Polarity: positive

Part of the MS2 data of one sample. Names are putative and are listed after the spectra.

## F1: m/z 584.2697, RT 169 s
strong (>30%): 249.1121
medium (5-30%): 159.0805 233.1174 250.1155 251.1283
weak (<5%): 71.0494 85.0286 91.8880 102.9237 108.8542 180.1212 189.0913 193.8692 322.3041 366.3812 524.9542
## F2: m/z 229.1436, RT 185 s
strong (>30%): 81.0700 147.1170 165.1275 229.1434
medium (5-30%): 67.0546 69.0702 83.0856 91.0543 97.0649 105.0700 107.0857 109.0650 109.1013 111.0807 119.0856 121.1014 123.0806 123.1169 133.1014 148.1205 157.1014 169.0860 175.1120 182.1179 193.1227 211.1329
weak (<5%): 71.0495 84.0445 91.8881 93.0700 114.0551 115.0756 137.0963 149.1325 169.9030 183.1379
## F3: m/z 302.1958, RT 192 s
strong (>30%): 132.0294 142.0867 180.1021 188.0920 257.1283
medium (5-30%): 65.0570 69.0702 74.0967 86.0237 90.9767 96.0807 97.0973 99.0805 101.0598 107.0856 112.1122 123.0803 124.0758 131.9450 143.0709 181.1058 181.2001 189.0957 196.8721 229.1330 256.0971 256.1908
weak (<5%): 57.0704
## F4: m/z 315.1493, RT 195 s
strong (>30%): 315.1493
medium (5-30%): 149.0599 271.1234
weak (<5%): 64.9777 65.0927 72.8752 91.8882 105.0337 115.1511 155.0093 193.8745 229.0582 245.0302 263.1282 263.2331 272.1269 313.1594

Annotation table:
F1 (584.2697): Not annotated.
F2 (229.1436): Level 3: C12H20O4 | [M+H]+ | FA 12:2;O2 or isomer. The places of the oxygens and of any double bond are not determined. Belongs to fatty acid.
Annotated peaks: 229.1434 C12H21O4+ precursor | 193.1227 C12H17O2+ loss of 2 H2O | 183.1379 C11H19O2+ loss of CH2O2 | 175.1120 C12H15O+ loss of 3 H2O | 165.1275 C11H17O+ loss of CH2O2 + H2O | 157.1014 C12H13+ loss of H8O4 | 147.1170 C11H15+ loss of CH6O4 | 133.1014 C10H13+ loss of C2H8O4 | 123.1169 C9H15+ | 123.0806 C8H11O+ | 121.1014 C9H13+ | 119.0856 C9H11+ | 109.1013 C8H13+ | 109.0650 C7H9O+ | 107.0857 C8H11+ | 105.0700 C8H9+ | 97.0649 C6H9O+ | 93.0700 C7H9+ | 91.0543 C7H7+ | 83.0856 C6H11+ | 81.0700 C6H9+ | 71.0495 C4H7O+ | 69.0702 C5H9+ | 67.0546 C5H7+
F3 (302.1958): C15H28NO5+; most likely C15H27NO5 as [M+H]+. No structure assigned. Likely class: Carboxylic acids and derivatives.
Annotated peaks: 256.1908 C14H26NO3+ loss of CH2O2 | 188.0920 C8H14NO4+ | 143.0709 C7H11O3+ | 142.0867 C7H12NO2+ | 132.0294 C4H6NO4+ | 124.0758 C7H10NO+ | 123.0803 C8H11O+ | 112.1122 C7H14N+ | 107.0856 C8H11+ | 101.0598 C5H9O2+ | 99.0805 C6H11O+ | 96.0807 C6H10N+ | 86.0237 C3H4NO2+ | 74.0967 C4H12N+ | 69.0702 C5H9+ | 57.0704 C4H9+
F4 (315.1493): No confident match or formula.
